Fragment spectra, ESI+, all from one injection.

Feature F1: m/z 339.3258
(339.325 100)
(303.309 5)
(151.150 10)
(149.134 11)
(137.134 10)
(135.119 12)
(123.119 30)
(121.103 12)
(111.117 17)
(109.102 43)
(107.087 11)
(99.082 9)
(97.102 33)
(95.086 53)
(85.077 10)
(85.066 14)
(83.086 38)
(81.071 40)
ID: The ion is C22H43O2+. This ion alone may not settle the call. RT 355 s.
Annotated peaks: 81.071 = C6H9+; 83.086 = C6H11+; 95.086 = C7H11+; 97.102 = C7H13+; 99.082 = C6H11O+; 107.087 = C8H11+; 109.102 = C8H13+; 111.117 = C8H15+; 339.325 = precursor

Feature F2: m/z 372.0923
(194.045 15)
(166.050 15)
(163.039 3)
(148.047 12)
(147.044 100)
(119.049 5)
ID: Tentative composition C15H18NO10+. RT 118 s.
Annotated peaks: 119.049 = C8H7O+; 147.044 = C9H7O2+; 166.050 = C8H8NO3+; 194.045 = C9H8NO4+

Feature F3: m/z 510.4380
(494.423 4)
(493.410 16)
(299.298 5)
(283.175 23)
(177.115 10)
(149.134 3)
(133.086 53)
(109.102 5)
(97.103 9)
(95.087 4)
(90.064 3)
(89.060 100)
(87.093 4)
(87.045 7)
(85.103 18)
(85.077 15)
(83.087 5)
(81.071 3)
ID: Ion C27H60NO7+, likely [M+NH4]+ of C27H56O7; structure open. RT 353 s.
Annotated peaks: 83.087 = C6H11+; 87.045 = C4H7O2+; 109.102 = C8H13+; 283.175 = C12H27O7+; 493.410 = C27H57O7+ (loss of NH3)
Candidates for C27H56O7 [M+NH4]+, with the chance of each: CCCCCCCCCCCCCCCOCCOCCOCCOCCOCCOCCO, p=0.50; not listed, p=0.50

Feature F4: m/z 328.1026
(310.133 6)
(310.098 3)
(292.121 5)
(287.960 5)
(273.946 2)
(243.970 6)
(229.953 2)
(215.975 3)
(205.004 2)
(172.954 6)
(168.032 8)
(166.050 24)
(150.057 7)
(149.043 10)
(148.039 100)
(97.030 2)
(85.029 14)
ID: Ion C14H18NO8+, likely [M+H]+ of C14H17NO8; structure open. RT 37 s.
Annotated peaks: 85.029 = C4H5O2+; 148.039 = C8H6NO2+; 166.050 = C8H8NO3+

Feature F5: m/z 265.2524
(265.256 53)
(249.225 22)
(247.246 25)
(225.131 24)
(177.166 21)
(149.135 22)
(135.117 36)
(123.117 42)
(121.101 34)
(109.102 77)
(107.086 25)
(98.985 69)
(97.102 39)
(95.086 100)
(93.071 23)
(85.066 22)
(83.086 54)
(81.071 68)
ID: The ion is C18H33O+. RT 331 s.
Annotated peaks: 81.071 = C6H9+; 83.086 = C6H11+; 93.071 = C7H9+; 95.086 = C7H11+; 97.102 = C7H13+; 107.086 = C8H11+; 109.102 = C8H13+; 121.101 = C9H13+; 123.117 = C9H15+; 135.117 = C10H15+; 265.256 = precursor

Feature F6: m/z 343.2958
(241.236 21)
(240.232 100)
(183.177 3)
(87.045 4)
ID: The ion is C19H39N2O3+. RT 257 s.
Annotated peaks: 240.232 = C15H30NO+

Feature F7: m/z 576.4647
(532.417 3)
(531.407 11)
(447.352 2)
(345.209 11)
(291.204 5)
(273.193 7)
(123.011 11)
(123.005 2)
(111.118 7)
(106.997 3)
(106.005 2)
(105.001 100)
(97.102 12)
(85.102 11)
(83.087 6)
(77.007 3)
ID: Ion C32H66NO5S+, likely [M+NH4]+ of C32H62O5S; structure open. Class: Carboxylic acids and derivatives. RT 398 s.
Annotated peaks: 83.087 = C6H11+; 85.102 = C6H13+; 97.102 = C7H13+; 105.001 = C3H5O2S+; 123.011 = C3H7O3S+

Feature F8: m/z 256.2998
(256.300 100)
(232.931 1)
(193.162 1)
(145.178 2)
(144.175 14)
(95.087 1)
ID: The ion is C17H38N+. RT 288 s.
Annotated peaks: 144.175 = C9H22N+; 256.300 = precursor

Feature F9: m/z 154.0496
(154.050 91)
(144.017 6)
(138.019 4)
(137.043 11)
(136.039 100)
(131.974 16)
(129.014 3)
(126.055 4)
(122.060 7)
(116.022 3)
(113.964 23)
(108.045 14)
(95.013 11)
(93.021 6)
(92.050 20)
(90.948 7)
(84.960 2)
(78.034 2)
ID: Level 3: related to the [M+H]+ ion of 2,5-dihydroxybenzoic acid, O=C(O)c1cc(O)ccc1O, with +HN -O (-0.9840 Da). (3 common, 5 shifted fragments) Formula C7H7NO3, [M+H]+. The link is tentative. RT 131 s.
Annotated peaks: 108.045 = C6H6NO+ (loss of CH2O2); 126.055 = C6H8NO2+ (loss of CO); 136.039 = C7H6NO2+ (loss of H2O); 154.050 = precursor

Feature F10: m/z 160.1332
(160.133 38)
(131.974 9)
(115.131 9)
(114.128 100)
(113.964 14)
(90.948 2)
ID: The ion is C8H18NO2+. Class: Carboxylic acids and derivatives. RT 33 s.
Annotated peaks: 114.128 = C7H16N+ (loss of CH2O2); 160.133 = precursor

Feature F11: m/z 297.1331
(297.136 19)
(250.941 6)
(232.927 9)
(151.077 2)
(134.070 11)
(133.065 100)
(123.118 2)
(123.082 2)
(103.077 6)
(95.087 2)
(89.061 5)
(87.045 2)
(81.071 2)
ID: Ion C15H21O6+, likely [M+H]+ of C15H20O6; structure open. RT 280 s.
Annotated peaks: 89.061 = C4H9O2+; 133.065 = C9H9O+; 297.136 = precursor

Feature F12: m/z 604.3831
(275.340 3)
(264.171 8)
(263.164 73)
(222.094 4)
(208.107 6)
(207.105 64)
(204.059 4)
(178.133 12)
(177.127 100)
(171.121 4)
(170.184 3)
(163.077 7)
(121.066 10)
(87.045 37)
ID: The ion is C34H54NO8+. RT 446 s.
Annotated peaks: 87.045 = C4H7O2+; 121.066 = C8H9O+; 163.077 = C10H11O2+; 177.127 = C12H17O+; 207.105 = C15H13N+•; 263.164 = C16H23O3+

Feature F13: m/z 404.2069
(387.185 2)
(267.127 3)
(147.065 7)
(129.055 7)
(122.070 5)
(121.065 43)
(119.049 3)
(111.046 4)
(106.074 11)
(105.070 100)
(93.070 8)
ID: Ion C22H30NO6+, likely [M+NH4]+ of C22H26O6; structure open. RT 269 s.
Annotated peaks: 93.070 = C7H9+; 105.070 = C8H9+; 121.065 = C8H9O+; 129.055 = C6H9O3+; 147.065 = C6H11O4+
Candidates for C22H26O6 [M+NH4]+, with the chance of each: Cc1ccc(C2OC3COC(c4ccc(C)cc4)OC3C(C(O)CO)O2)cc1, p=0.47; Cc1ccc(C2OCC(C(O)C(O)C3COC(c4ccc(C)cc4)O3)O2)cc1, p=0.09; Cc1ccccc1C1OC2COC(c3ccccc3C)OC2C(C(O)CO)O1, p=0.04; Cc1ccc(C2OCC(C3OC(c4ccc(C)cc4)OC3C(O)CO)O2)cc1, p=0.03; not listed, p=0.37

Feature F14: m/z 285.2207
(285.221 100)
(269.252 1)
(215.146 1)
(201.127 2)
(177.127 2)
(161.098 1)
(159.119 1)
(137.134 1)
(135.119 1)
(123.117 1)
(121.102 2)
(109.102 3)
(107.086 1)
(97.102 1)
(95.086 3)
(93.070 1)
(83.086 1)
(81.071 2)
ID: The ion is C20H29O+. RT 341 s.
Annotated peaks: 81.071 = C6H9+; 83.086 = C6H11+; 93.070 = C7H9+; 95.086 = C7H11+; 97.102 = C7H13+; 107.086 = C8H11+; 109.102 = C8H13+; 121.102 = C9H13+; 123.117 = C9H15+; 177.127 = C12H17O+; 201.127 = C14H17O+ (loss of C6H12); 285.221 = precursor

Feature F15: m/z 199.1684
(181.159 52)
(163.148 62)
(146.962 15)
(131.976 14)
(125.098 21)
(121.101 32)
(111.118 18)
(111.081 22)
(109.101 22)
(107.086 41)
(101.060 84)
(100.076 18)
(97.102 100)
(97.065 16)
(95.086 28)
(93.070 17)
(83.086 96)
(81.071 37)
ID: The ion is C12H23O2+. RT 310 s.
Annotated peaks: 81.071 = C6H9+; 83.086 = C6H11+; 93.070 = C7H9+; 95.086 = C7H11+; 97.065 = C6H9O+; 97.102 = C7H13+; 101.060 = C5H9O2+ (loss of C7H14); 107.086 = C8H11+ (loss of C4H12O2); 109.101 = C8H13+ (loss of C4H10O2); 111.081 = C7H11O+ (loss of C5H12O); 121.101 = C9H13+ (loss of C3H10O2); 163.148 = C12H19+ (loss of 2 H2O); 181.159 = C12H21O+ (loss of H2O)

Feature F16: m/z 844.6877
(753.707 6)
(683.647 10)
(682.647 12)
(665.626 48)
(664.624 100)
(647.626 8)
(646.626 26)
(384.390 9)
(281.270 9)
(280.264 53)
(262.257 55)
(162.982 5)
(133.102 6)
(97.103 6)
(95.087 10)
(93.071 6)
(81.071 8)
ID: Ion C48H94NO10+, likely [M+H]+ of C48H93NO10; structure open. RT 451 s.
Annotated peaks: 81.071 = C6H9+; 93.071 = C7H9+; 133.102 = C10H13+; 280.264 = C18H34NO+; 664.624 = C42H82NO4+

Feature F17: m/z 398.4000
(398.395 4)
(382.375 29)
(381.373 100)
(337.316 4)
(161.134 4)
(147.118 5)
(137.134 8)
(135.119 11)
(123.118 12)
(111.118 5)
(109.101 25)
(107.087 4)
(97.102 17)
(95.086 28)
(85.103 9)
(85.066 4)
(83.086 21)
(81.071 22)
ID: Formula C25H51NO2 ([M+H]+), rings plus double bonds: 1. No structure assigned. RT 376 s.
Annotated peaks: 81.071 = C6H9+; 83.086 = C6H11+; 95.086 = C7H11+; 97.102 = C7H13+; 109.101 = C8H13+; 111.118 = C8H15+; 147.118 = C11H15+; 161.134 = C12H17+; 381.373 = C25H49O2+ (loss of NH3)

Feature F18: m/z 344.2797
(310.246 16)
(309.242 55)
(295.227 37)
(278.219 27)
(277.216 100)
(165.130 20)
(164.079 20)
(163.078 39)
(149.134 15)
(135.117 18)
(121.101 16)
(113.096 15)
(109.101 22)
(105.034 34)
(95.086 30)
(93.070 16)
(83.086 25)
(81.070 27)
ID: Ion C19H38NO4+, likely [M+NH4]+ of C19H34O4; structure open. RT 320 s.
Annotated peaks: 81.070 = C6H9+; 83.086 = C6H11+; 93.070 = C7H9+; 95.086 = C7H11+; 105.034 = C7H5O+; 109.101 = C8H13+; 113.096 = C7H13O+; 121.101 = C9H13+; 135.117 = C10H15+; 277.216 = C18H29O2+ (loss of CH9NO2); 295.227 = C18H31O3+ (loss of CH7NO); 309.242 = C19H33O3+ (loss of H2O + NH3)

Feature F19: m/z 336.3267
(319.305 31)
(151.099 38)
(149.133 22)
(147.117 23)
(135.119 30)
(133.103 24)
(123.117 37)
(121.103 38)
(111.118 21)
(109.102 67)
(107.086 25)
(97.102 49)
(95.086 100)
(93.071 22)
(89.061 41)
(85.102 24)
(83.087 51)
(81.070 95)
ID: The ion is C22H42NO+. RT 335 s.
Annotated peaks: 81.070 = C6H9+; 85.102 = C6H13+; 95.086 = C7H11+; 97.102 = C7H13+; 107.086 = C8H11+; 109.102 = C8H13+; 123.117 = C9H15+; 147.117 = C11H15+; 149.133 = C11H17+

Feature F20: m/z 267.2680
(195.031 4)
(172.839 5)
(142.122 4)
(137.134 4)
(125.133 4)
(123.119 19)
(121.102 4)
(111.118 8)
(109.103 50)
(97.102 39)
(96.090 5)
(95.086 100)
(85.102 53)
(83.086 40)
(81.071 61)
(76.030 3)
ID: The ion is C18H35O+. Class: Fatty Acyls. RT 20 s.
Annotated peaks: 81.071 = C6H9+; 83.086 = C6H11+; 85.102 = C6H13+; 95.086 = C7H11+; 97.102 = C7H13+; 125.133 = C9H17+
Candidates for C18H36O2 [M+H-H2O]+, with the chance of each: stearic acid, CCCCCCCCCCCCCCCCCC(=O)O, p=0.10; not listed, p=0.90

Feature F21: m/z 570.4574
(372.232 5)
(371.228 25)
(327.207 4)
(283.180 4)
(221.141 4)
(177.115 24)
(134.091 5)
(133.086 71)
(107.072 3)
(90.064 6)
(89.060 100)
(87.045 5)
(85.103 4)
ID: The ion is C29H64NO9+. RT 337 s.
Annotated peaks: 87.045 = C4H7O2+; 89.060 = C4H9O2+; 133.086 = C6H13O3+; 177.115 = C11H15NO+•; 371.228 = C16H35O9+

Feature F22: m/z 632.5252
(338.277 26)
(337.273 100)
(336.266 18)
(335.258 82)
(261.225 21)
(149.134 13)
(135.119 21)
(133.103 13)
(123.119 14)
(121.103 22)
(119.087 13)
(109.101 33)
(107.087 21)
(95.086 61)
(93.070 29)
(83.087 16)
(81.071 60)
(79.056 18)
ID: Tentative composition C39H70NO5+. RT 429 s.
Annotated peaks: 81.071 = C6H9+; 93.070 = C7H9+; 95.086 = C7H11+; 109.101 = C8H13+; 335.258 = C21H35O3+; 336.266 = C21H36O3+•; 337.273 = C21H37O3+

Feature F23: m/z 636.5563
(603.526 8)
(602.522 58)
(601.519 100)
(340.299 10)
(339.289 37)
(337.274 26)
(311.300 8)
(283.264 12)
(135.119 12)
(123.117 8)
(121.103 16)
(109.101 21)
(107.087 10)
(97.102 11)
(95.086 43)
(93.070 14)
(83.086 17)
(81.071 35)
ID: Head-group and chain ions give diacylglycerol: DG 18:1_18:2, C39H70O5, [M+NH4]+. Double-bond positions are not determined. RT 396 s.
Annotated peaks: 81.071 = C6H9+; 83.086 = C6H11+; 93.070 = C7H9+; 95.086 = C7H11+; 97.102 = C7H13+; 109.101 = C8H13+; 123.117 = C9H15+; 283.264 = C18H35O2+; 337.274 = C21H37O3+; 339.289 = C21H39O3+; 340.299 = C24H38N+; 601.519 = C39H69O4+ (loss of H2O + NH3)

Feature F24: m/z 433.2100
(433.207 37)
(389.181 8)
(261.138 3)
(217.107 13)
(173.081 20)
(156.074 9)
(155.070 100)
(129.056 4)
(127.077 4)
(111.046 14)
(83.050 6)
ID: Unknown. RT 91 s.

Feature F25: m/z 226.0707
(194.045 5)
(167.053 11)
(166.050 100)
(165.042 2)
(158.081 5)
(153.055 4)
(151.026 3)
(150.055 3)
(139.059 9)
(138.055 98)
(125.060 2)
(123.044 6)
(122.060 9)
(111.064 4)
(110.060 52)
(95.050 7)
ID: Level 3: C10H11NO5 | [M+H]+ | HDMBOA or isomer | CON1C(=O)C(O)Oc2cc(OC)ccc21. RT 128 s.
Annotated peaks: 110.060 = C6H8NO+; 122.060 = C7H8NO+; 138.055 = C7H8NO2+ (loss of C3H4O3); 150.055 = C8H8NO2+ (loss of C2H4O3); 166.050 = C8H8NO3+ (loss of C2H4O2)

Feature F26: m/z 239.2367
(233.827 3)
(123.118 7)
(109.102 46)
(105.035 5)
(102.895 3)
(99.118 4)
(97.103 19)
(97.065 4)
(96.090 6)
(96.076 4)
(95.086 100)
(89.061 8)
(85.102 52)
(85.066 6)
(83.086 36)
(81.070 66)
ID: The ion is C16H31O+. RT 15 s.
Annotated peaks: 81.070 = C6H9+; 83.086 = C6H11+; 85.066 = C5H9O+; 85.102 = C6H13+; 95.086 = C7H11+; 99.118 = C7H15+; 109.102 = C8H13+; 123.118 = C9H15+

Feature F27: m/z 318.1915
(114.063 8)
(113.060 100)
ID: Ion C15H28NO6+, likely [M+NH4]+ of C15H24O6; structure open. RT 394 s.
Annotated peaks: 113.060 = C6H9O2+
Candidates for C15H24O6 [M+NH4]+, with the chance of each: 2-[2-(2-prop-2-enoyloxypropoxy)propoxy]propyl prop-2-enoate, C=CC(=O)OCC(C)OCC(C)OCC(C)OC(=O)C=C, p=0.40; C=CC(=O)OCC(C)OCC(C)OC(C)COC(=O)C=C, p=0.13; C=CC(=O)OC(C)COCC(C)OCC(C)OC(=O)C=C, p=0.08; C=CC(=O)OCC(C)OC(C)COCC(C)OC(=O)C=C, p=0.03; 3-[3-(3-prop-2-enoyloxypropoxy)propoxy]propyl prop-2-enoate, C=CC(=O)OCCCOCCCOCCCOC(=O)C=C, p=0.03; not listed, p=0.33

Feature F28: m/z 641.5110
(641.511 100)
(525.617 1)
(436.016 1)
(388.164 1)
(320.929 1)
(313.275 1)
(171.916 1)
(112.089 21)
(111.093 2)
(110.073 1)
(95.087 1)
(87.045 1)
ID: Tentative composition C39H70NaO5+. RT 396 s.
Annotated peaks: 87.045 = C4H7O2+; 95.087 = C7H11+; 313.275 = C19H37O3+; 641.511 = precursor

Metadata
Species: Zea mays
Mass spectrometer: Q-Exactive
This injection: method: Q-Exactive LC-MS/MS
Title: 3D-Maize I
